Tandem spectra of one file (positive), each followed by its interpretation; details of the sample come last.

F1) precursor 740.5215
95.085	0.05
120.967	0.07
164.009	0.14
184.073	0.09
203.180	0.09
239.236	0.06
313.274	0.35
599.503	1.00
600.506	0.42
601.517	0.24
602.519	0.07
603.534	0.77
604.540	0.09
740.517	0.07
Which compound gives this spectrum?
The ion is C41H75NO8P+. Class: Glycerophospholipids. (p = 0.99). Retention time: 542 s.
Annotated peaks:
- 740.517 C41H75NO8P+ (precursor)
- 603.534 C39H71O4+
- 601.517 C39H69O4+
- 599.503 C39H67O4+
- 313.274 C19H37O3+
- 239.236 C16H31O+
- 203.180 C15H23+
- 184.073 C5H15NO4P+
- 95.085 C7H11+

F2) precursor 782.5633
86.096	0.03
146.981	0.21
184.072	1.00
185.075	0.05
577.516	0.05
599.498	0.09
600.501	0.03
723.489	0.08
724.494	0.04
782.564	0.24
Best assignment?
The ion is C42H82NNaO8P+. Class: Glycerophospholipids. (p = 0.97). Retention time: 553 s.
Annotated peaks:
- 782.564 C42H82NNaO8P+ (precursor)
- 723.489 C39H73NaO8P+ (loss of C3H9N)
- 146.981 C2H5NaO4P+

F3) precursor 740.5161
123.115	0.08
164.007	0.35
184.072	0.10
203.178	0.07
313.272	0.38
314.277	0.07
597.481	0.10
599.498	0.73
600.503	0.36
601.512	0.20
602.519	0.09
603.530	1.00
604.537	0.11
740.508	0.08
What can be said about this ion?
The ion is C41H75NO8P+. Class: Glycerophospholipids. (p = 0.99). Retention time: 557 s.
Annotated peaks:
- 603.530 C39H71O4+
- 313.272 C19H37O3+
- 203.178 C15H23+
- 184.072 C5H15NO4P+

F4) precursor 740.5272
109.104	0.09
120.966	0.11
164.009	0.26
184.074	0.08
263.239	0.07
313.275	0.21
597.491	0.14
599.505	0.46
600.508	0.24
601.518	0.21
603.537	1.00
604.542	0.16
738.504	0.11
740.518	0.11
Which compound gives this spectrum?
The ion is C41H75NO8P+. Class: Glycerophospholipids. (p = 0.99). Retention time: 562 s.
Annotated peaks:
- 740.518 C41H75NO8P+ (precursor)
- 603.537 C39H71O4+
- 601.518 C39H69O4+
- 600.508 C35H71NO4P+
- 599.505 C39H67O4+
- 184.074 C5H15NO4P+

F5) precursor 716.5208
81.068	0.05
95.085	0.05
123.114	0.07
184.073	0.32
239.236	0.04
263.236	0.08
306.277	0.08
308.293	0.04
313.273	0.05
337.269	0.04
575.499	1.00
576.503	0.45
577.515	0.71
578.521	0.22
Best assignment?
The ion is C39H75NO8P+. Class: Glycerophospholipids. (p = 1.00). Retention time: 564 s.
Annotated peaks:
- 577.515 C37H69O4+
- 575.499 C37H67O4+
- 313.273 C19H37O3+
- 308.293 C20H38NO+
- 306.277 C20H36NO+
- 263.236 C18H31O+
- 239.236 C16H31O+
- 184.073 C5H15NO4P+
- 95.085 C7H11+

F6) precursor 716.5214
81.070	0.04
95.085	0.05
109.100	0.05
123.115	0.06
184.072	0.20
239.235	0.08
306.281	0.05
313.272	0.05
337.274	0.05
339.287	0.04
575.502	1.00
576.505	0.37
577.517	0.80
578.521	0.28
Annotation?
The ion is C39H75NO8P+. Class: Glycerophospholipids. (p = 1.00). Retention time: 565 s.
Annotated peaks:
- 577.517 C37H69O4+
- 575.502 C37H67O4+
- 337.274 C21H37O3+
- 313.272 C19H37O3+
- 239.235 C16H31O+
- 184.072 C9H12O4+•
- 95.085 C7H11+
- 81.070 C6H9+

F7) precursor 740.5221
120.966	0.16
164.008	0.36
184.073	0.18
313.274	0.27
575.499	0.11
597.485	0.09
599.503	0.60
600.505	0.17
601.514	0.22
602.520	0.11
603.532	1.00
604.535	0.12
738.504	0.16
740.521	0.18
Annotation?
The ion is C41H75NO8P+. Class: Glycerophospholipids. (p = 0.99). Retention time: 566 s.
Annotated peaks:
- 740.521 C41H75NO8P+ (precursor)
- 603.532 C39H71O4+
- 599.503 C39H67O4+
- 575.499 C37H67O4+
- 313.274 C19H37O3+
- 184.073 C5H15NO4P+

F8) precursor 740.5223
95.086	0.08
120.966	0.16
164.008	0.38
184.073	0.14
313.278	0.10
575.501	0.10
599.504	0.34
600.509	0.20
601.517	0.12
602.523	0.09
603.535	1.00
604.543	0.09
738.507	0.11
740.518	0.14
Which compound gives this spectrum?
The ion is C41H75NO8P+. Class: Glycerophospholipids. (p = 0.99). Retention time: 568 s.
Annotated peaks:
- 740.518 C41H75NO8P+ (precursor)
- 603.535 C39H71O4+
- 601.517 C39H69O4+
- 600.509 C35H71NO4P+
- 599.504 C39H67O4+
- 575.501 C37H67O4+
- 184.073 C5H15NO4P+
- 95.086 C7H11+

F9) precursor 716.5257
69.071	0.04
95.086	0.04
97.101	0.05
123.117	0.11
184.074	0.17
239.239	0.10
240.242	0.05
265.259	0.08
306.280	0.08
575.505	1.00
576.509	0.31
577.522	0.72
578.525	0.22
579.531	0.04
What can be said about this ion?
The ion is C39H75NO8P+. Class: Glycerophospholipids. (p = 1.00). Retention time: 569 s.
Annotated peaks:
- 577.522 C37H69O4+
- 575.505 C37H67O4+
- 306.280 C20H36NO+
- 184.074 C5H15NO4P+
- 123.117 C9H15+
- 97.101 C7H13+
- 95.086 C7H11+

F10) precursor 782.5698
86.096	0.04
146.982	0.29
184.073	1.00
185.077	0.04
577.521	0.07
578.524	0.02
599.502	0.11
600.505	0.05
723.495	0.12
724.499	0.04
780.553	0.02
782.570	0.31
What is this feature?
The ion is C42H82NNaO8P+. Class: Glycerophospholipids. (p = 0.97). Retention time: 571 s.
Annotated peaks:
- 782.570 C42H82NNaO8P+ (precursor)
- 723.495 C39H73NaO8P+ (loss of C3H9N)
- 146.982 C2H5NaO4P+
- 86.096 C5H12N+

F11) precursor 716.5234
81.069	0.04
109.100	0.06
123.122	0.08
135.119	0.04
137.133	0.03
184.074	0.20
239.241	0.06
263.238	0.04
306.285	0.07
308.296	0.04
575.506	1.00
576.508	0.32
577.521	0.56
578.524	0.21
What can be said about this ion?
The ion is C39H75NO8P+. Class: Glycerophospholipids. (p = 1.00). Retention time: 572 s.
Annotated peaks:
- 577.521 C37H69O4+
- 575.506 C37H67O4+
- 184.074 C5H15NO4P+
- 109.100 C8H13+

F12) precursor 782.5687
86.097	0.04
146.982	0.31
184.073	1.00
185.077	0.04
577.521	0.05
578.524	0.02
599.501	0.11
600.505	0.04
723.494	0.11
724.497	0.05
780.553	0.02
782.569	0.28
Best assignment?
The ion is C42H82NNaO8P+. Class: Glycerophospholipids. (p = 0.97). Retention time: 573 s.
Annotated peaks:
- 782.569 C42H82NNaO8P+ (precursor)
- 723.494 C39H73NaO8P+ (loss of C3H9N)
- 146.982 C2H5NaO4P+

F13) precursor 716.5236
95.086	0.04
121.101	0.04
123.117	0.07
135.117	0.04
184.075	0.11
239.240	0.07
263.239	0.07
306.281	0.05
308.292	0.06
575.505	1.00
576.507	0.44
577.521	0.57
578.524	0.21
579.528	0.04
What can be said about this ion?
The ion is C39H75NO8P+. Class: Glycerophospholipids. (p = 1.00). Retention time: 574 s.
Annotated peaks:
- 577.521 C37H69O4+
- 575.505 C37H67O4+
- 184.075 C12H10NO+
- 135.117 C10H15+
- 123.117 C9H15+
- 95.086 C7H11+

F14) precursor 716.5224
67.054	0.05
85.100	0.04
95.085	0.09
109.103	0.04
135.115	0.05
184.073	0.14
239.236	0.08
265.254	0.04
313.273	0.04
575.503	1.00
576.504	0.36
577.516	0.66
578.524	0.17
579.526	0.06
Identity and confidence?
The ion is C39H75NO8P+. Class: Glycerophospholipids. (p = 1.00). Retention time: 579 s.
Annotated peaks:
- 577.516 C37H69O4+
- 575.503 C37H67O4+
- 313.273 C19H37O3+
- 239.236 C16H31O+
- 184.073 C5H15NO4P+
- 95.085 C7H11+
- 67.054 C5H7+

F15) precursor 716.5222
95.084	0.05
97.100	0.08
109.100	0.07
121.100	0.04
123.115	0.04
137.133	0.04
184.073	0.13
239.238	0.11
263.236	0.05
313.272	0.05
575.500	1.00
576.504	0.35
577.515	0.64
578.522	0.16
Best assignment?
The ion is C39H75NO8P+. Class: Glycerophospholipids. (p = 1.00). Retention time: 582 s.
Annotated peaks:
- 577.515 C37H69O4+
- 575.500 C37H67O4+
- 313.272 C19H37O3+
- 263.236 C18H31O+
- 184.073 C5H15NO4P+

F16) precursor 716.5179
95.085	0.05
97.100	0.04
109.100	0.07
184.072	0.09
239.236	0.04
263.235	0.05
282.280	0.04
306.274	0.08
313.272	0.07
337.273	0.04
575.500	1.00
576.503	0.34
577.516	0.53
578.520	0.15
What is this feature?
The ion is C39H75NO8P+. Class: Glycerophospholipids. (p = 1.00). Retention time: 584 s.
Annotated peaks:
- 577.516 C37H69O4+
- 575.500 C37H67O4+
- 337.273 C21H37O3+
- 313.272 C19H37O3+
- 282.280 C18H36NO+
- 263.235 C18H31O+
- 239.236 C16H31O+
- 184.072 C5H15NO4P+
- 95.085 C7H11+

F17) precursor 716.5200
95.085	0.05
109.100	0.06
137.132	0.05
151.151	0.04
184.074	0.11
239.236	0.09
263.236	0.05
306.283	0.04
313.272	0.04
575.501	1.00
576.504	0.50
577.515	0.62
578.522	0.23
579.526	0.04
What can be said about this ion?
The ion is C39H75NO8P+. Class: Glycerophospholipids. (p = 1.00). Retention time: 585 s.
Annotated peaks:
- 577.515 C37H69O4+
- 575.501 C37H67O4+
- 313.272 C19H37O3+
- 263.236 C18H31O+
- 239.236 C16H31O+
- 184.074 C12H10NO+
- 137.132 C10H17+
- 109.100 C8H13+
- 95.085 C7H11+

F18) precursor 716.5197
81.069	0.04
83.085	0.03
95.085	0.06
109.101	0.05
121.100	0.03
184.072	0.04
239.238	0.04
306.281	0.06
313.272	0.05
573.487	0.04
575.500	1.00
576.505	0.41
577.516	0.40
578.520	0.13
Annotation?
phosphatidylethanolamine; PE 34:2; C39H74NO8P; [M+H]+. Retention time: 592 s.
Annotated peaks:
- 577.516 C37H69O4+
- 575.500 C37H67O4+
- 313.272 C19H37O3+
- 306.281 C20H36NO+
- 109.101 C8H13+
- 95.085 C7H11+

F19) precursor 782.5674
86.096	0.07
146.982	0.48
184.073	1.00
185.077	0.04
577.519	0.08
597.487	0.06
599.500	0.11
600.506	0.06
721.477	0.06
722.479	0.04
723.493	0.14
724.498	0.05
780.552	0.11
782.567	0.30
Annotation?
The ion is C42H82NNaO8P+. Class: Glycerophospholipids. (p = 0.97). Retention time: 593 s.
Annotated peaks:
- 782.567 C42H82NNaO8P+ (precursor)
- 723.493 C39H73NaO8P+ (loss of C3H9N)
- 600.506 C33H72NNaO4P+
- 146.982 C2H5NaO4P+
- 86.096 C5H12N+

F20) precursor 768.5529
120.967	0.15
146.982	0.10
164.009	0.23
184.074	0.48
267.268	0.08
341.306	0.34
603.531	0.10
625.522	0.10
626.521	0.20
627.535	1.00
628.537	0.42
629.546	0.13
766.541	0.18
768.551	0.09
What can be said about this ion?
The ion is C43H79NO8P+. Class: Glycerophospholipids. (p = 1.00). Retention time: 594 s.
Annotated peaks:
- 768.551 C43H79NO8P+ (precursor)
- 629.546 C41H73O4+
- 627.535 C41H71O4+
- 625.522 C41H69O4+
- 603.531 C39H71O4+
- 341.306 C21H41O3+
- 267.268 C18H35O+
- 184.074 C5H15NO4P+

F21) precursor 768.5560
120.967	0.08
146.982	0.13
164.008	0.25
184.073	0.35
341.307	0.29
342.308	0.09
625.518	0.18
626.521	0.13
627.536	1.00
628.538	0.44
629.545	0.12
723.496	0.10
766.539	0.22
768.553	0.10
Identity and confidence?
The ion is C43H79NO8P+. Class: Glycerophospholipids. (p = 0.97). Retention time: 595 s.
Annotated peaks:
- 768.553 C43H79NO8P+ (precursor)
- 723.496 C41H72O8P+ (loss of C2H7N)
- 629.545 C41H73O4+
- 627.536 C41H71O4+
- 341.307 C24H39N+•
- 184.073 C5H15NO4P+
- 120.967 C2H2O4P+

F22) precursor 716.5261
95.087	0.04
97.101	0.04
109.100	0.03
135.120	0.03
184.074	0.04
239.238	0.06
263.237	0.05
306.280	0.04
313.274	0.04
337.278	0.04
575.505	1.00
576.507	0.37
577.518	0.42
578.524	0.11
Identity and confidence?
Ion C39H75NO8P+, likely [M+H]+ of C39H74NO8P; structure open. Class: Glycerophospholipids. (p = 0.97). Retention time: 602 s.
Annotated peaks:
- 577.518 C37H69O4+
- 575.505 C37H67O4+
- 306.280 C20H36NO+
- 263.237 C18H31O+
- 97.101 C7H13+

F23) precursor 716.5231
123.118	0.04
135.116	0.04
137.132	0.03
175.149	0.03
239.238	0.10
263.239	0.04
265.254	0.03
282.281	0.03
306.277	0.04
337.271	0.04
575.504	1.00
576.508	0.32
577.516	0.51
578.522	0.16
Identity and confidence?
Level 3: PE 34:2 | C39H74NO8P | [M+H]+. Only the total of carbons and double bonds is known. Retention time: 609 s.
Annotated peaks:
- 577.516 C37H69O4+
- 575.504 C37H67O4+
- 239.238 C16H31O+
- 135.116 C10H15+

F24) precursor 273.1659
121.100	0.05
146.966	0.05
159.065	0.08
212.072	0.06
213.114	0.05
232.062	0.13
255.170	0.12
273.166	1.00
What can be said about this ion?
Not annotated. Retention time: 611 s.

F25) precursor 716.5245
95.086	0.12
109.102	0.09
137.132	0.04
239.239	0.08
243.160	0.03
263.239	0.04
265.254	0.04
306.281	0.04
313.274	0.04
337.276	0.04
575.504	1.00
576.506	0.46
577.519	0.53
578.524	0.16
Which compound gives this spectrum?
Lipid: PE 34:2 (C39H74NO8P, [M+H]+). Retention time: 615 s.
Annotated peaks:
- 577.519 C37H69O4+
- 575.504 C37H67O4+
- 109.102 C8H13+
- 95.086 C7H11+

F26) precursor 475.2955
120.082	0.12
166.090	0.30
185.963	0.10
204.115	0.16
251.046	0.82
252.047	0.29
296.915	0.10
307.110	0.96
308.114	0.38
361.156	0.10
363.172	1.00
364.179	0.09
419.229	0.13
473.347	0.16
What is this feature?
Unassigned. Retention time: 624 s.

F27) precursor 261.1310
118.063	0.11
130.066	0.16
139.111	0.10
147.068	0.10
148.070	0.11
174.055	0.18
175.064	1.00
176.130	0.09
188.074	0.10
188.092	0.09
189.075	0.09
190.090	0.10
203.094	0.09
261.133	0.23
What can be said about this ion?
Unassigned. Retention time: 674 s.

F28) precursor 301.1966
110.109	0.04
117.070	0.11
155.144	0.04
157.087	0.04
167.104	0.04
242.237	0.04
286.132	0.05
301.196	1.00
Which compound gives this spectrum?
No confident match or formula. Retention time: 705 s.

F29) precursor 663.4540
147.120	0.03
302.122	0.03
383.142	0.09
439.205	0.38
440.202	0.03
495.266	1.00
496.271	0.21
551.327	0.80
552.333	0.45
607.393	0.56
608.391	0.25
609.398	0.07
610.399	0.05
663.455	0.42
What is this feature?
Tris(2,4-di-tert-butylphenyl)phosphate, C42H63O4P, [M+H]+, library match (level 2). SMILES CC(C)(C)c1ccc(OP(=O)(Oc2ccc(C(C)(C)C)cc2C(C)(C)C)Oc2ccc(C(C)(C)C)cc2C(C)(C)C)c(C(C)(C)C)c1. Class: Organic acids and derivatives / Organic phosphoric acids and derivatives. Retention time: 725 s.
Annotated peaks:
- 607.393 C38H56O4P+ (loss of C4H8)
- 552.333 C34H49O4P+•
- 551.327 C34H48O4P+
- 495.266 C30H40O4P+
- 439.205 C26H32O4P+
- 383.142 C22H24O4P+

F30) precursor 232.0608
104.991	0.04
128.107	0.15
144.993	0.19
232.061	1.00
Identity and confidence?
C7H15NO4S, seen as [M+Na]+; assigned to 3[N-Morpholino]propane sulfonic acid, O=S(=O)(O)CCCN1CCOCC1. (p = 0.92). Retention time: 753 s.
Annotated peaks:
- 232.061 C7H15NNaO4S+ (precursor)
- 144.993 C3H6NaO3S+ (loss of C4H9NO)
- 128.107 C7H14NO+ from *CCCN1CCOCC1
Chance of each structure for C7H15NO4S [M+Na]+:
- 3[N-Morpholino]propane sulfonic acid, O=S(=O)(O)CCCN1CCOCC1: 0.92
- something else: 0.08

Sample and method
Mass spectrometer: impact
Time: 72 h
Run type: medium control
Setting: static 24-well plate, 37 C
Medium: ASMDM artificial sputum medium
Title: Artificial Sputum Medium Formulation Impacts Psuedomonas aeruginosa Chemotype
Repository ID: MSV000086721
